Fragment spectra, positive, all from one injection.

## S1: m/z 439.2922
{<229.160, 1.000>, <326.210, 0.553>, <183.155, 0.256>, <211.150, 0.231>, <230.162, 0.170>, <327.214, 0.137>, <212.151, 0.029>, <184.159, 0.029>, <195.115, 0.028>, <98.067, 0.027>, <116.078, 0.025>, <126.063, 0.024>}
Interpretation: Ion C22H39N4O5+, likely [M+H]+ of C22H38N4O5; structure open. Class: Polypeptides. Retention 169 s.
Peaks:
m/z 229.160 C16H21O+
m/z 211.150 C16H19+
Ranked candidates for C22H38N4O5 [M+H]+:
0.13 CC(C)CC(N)C(=O)N1CCCC1C(=O)N1CCCC1C(=O)NC(CC(C)C)C(=O)O
0.06 CCC(C)C(N)C(=O)N1CCCC1C(=O)N1CCCC1C(=O)NC(CC(C)C)C(=O)O (in silico)
0.05 CCC(C)C(N)C(=O)N1CCCC1C(=O)N1CCCC1C(=O)NC(C(=O)O)C(C)CC (in silico)
0.04 CCC(C)C(NC(=O)C1CCCN1C(=O)C1CCCN1C(=O)C(N)CC(C)C)C(=O)O (in silico)
0.72 something else

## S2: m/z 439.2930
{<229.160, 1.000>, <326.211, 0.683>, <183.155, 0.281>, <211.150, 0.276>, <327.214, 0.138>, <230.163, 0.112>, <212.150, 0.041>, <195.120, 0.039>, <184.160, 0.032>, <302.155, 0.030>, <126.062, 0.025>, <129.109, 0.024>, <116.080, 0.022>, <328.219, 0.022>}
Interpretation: Ion C22H39N4O5+, likely [M+H]+ of C22H38N4O5; structure open. Class: Polypeptides. Retention 172 s.
Peaks:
m/z 229.160 C16H21O+
m/z 211.150 C16H19+
Ranked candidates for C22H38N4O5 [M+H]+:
0.09 CC(C)CC(N)C(=O)N1CCCC1C(=O)N1CCCC1C(=O)NC(CC(C)C)C(=O)O
0.07 CCC(C)C(N)C(=O)N1CCCC1C(=O)N1CCCC1C(=O)NC(CC(C)C)C(=O)O (in silico)
0.04 CCC(C)C(NC(=O)C1CCCN1C(=O)C1CCCN1C(=O)C(N)CC(C)C)C(=O)O (in silico)
0.04 CCC(C)C(N)C(=O)N1CCCC1C(=O)N1CCCC1C(=O)NC(C(=O)O)C(C)CC (in silico)
0.76 something else

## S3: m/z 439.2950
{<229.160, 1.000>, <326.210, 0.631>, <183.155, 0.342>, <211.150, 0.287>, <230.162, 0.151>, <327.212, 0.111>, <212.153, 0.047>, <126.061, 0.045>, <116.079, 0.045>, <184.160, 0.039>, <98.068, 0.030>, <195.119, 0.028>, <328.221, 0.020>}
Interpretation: Ion C22H39N4O5+, likely [M+H]+ of C22H38N4O5; structure open. Class: Polypeptides. Retention 181 s.
Peaks:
m/z 229.160 C16H21O+
m/z 211.150 C16H19+
Ranked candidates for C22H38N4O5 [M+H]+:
0.09 CC(C)CC(N)C(=O)N1CCCC1C(=O)N1CCCC1C(=O)NC(CC(C)C)C(=O)O
0.07 CCC(C)C(N)C(=O)N1CCCC1C(=O)N1CCCC1C(=O)NC(CC(C)C)C(=O)O (in silico)
0.04 CCC(C)C(NC(=O)C1CCCN1C(=O)C1CCCN1C(=O)C(N)CC(C)C)C(=O)O (in silico)
0.04 CCC(C)C(N)C(=O)N1CCCC1C(=O)N1CCCC1C(=O)NC(C(=O)O)C(C)CC (in silico)
0.76 something else

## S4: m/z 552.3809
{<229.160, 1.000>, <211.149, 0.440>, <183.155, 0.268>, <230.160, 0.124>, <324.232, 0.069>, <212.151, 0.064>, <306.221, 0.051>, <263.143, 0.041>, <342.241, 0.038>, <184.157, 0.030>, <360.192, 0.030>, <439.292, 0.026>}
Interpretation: Ion C28H50N5O6+, likely [M+H]+ of C28H49N5O6; structure open. Class: Carboxylic acids and derivatives. Retention 227 s.
Peaks:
m/z 324.232 C17H30N3O3+
m/z 306.221 C17H28N3O2+
m/z 230.160 C9H20N5O2+
m/z 229.160 C16H21O+
m/z 211.149 C16H19+
Ranked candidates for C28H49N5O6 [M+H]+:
0.16 CCC(C)C(N)C(=O)N1CCCC1C(=O)NC(C(=O)N1CCCC1C(=O)NC(C(=O)O)C(C)CC)C(C)CC (in silico)
0.05 CC(C)CC(N)C(=O)N1CCCC1C(=O)NC(CC(C)C)C(=O)N1CCCC1C(=O)NC(CC(C)C)C(=O)O
0.79 something else

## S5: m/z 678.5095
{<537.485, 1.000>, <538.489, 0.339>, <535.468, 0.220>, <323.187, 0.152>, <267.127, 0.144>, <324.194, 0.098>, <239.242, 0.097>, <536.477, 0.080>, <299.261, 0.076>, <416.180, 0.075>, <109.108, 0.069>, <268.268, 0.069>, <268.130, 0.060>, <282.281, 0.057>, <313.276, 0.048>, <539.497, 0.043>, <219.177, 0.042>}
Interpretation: Ion C36H73NO8P+, likely [M+H]+ of C36H72NO8P; structure open. Class: Glycerophospholipids. Retention 538 s.
Peaks:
m/z 324.194 C14H31NO5P+
m/z 323.187 C18H27O5+
m/z 313.276 C19H37O3+
m/z 299.261 C18H35O3+
m/z 282.281 C18H36NO+
m/z 268.268 C17H34NO+
m/z 219.177 C15H23O+

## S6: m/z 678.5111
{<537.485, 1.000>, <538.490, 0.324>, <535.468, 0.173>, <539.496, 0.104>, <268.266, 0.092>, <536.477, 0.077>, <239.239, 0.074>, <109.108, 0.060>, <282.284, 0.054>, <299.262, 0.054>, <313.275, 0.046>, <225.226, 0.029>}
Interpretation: The ion is C36H73NO8P+. Class: Glycerophospholipids. Retention 582 s.
Peaks:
m/z 536.477 C30H67NO4P+
m/z 313.275 C19H37O3+
m/z 299.262 C18H35O3+
m/z 282.284 C18H36NO+
m/z 268.266 C17H34NO+
m/z 239.239 C16H31O+

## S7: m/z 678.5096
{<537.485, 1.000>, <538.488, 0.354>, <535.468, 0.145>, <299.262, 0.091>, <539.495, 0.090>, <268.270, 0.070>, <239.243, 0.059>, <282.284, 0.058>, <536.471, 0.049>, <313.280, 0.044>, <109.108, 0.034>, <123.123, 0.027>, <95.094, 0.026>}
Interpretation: Ion C36H73NO8P+, likely [M+H]+ of C36H72NO8P; structure open. Retention 623 s.
Peaks:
m/z 282.284 C18H36NO+

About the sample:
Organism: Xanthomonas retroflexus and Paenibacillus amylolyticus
Instrument: microTOF LC
Medium: 50% tryptic soy agar
Time: 24 h
Extract: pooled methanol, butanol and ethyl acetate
Treatment: co-culture interaction zone
Project: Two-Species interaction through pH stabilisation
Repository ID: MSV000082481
